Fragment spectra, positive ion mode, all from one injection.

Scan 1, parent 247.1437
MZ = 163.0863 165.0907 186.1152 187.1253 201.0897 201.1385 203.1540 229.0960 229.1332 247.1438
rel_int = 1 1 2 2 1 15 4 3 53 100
ion = - - - - - [C13H17N2+ loss of CH2O2] [C13H19N2+ loss of CO2] - [C14H17N2O+ loss of H2O] [C14H19N2O2+ precursor]
Result: Composition C14H19N2O2+; not identified further. Retention 215 s.

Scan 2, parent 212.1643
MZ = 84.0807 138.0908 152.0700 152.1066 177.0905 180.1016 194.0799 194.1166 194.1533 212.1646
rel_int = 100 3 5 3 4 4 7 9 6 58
ion = [C5H10N+] - - - - - - - [C12H20NO+ loss of H2O] [C12H22NO2+ precursor]
Result: Composition C12H22NO2+; not identified further. Retention 221 s.

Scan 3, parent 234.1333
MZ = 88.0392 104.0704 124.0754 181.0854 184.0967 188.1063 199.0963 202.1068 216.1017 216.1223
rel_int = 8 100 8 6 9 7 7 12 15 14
ion = [C3H6NO2+] [C4H10NO2+] [C7H10NO+] [C10H13O3+ loss of 2 H2O + NH3] [C9H14NO3+ loss of CH6O2] - [C10H15O4+ loss of H2O + NH3] [C9H16NO4+ loss of CH4O] - [C10H18NO4+ loss of H2O]
Result: Likely formula C10H19NO5 ([M+H]+, ion C10H20NO5+). Retention 182 s.

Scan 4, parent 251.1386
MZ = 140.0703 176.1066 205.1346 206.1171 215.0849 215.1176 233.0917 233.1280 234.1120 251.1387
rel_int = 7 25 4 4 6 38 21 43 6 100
ion = [C7H10NO2+] [C11H14NO+ loss of C2H5NO2] - [C12H16NO2+ loss of CH3NO] - [C13H15N2O+ loss of 2 H2O] - [C13H17N2O2+ loss of H2O] [C13H16NO3+ loss of NH3] [C13H19N2O3+ precursor]
Result: Composition C13H19N2O3+; not identified further. Retention 159 s.

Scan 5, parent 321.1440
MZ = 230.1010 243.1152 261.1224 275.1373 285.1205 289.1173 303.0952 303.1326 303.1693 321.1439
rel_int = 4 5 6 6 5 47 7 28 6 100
ion = [C10H16NO5+ loss of C6H5N] - [C14H17N2O3+ loss of C2H4O2] [C15H19N2O3+ loss of CH2O2] - [C15H17N2O4+ loss of CH4O] - [C16H19N2O4+ loss of H2O] - [C16H21N2O5+ precursor]
Result: Composition C16H21N2O5+; not identified further. Retention 175 s.

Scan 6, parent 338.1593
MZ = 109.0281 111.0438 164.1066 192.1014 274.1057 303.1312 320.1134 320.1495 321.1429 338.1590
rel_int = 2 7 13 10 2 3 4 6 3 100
ion = [C6H5O2+] [C6H7O2+] [C10H14NO+] [C11H14NO2+] [C15H16NO4+ loss of C2H8O2] - - [C17H22NO5+ loss of H2O] - [C17H24NO6+ precursor]
Result: Best ion formula, uncertain: C17H24NO6+. Retention 169 s.

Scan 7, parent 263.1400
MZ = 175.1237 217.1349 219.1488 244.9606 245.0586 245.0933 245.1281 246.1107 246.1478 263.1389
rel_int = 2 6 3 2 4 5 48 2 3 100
ion = - - [C13H19N2O+ loss of CO2] - - - [C14H17N2O2+ loss of H2O] - - [C14H19N2O3+ precursor]
Result: Composition C14H19N2O3+; not identified further. Retention 174 s.

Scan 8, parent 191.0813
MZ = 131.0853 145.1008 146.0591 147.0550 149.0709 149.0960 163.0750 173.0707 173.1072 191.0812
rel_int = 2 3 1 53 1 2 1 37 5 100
ion = - - - [C8H7N2O+ loss of C2H4O] - - - [C10H9N2O+ loss of H2O] - [C10H11N2O2+ precursor]
Result: Likely formula C10H10N2O2 ([M+H]+, ion C10H11N2O2+). Retention 213 s.
Structure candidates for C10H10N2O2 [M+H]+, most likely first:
- 3-(2-Hydroxyethyl)quinazolin-4(3H)-one, O=c1c2ccccc2ncn1CCO 0.10
- 2-[(1S)-1-hydroxyethyl]-1H-quinazolin-4-one, CC(O)c1nc(O)c2ccccc2n1 0.05
- other 0.85
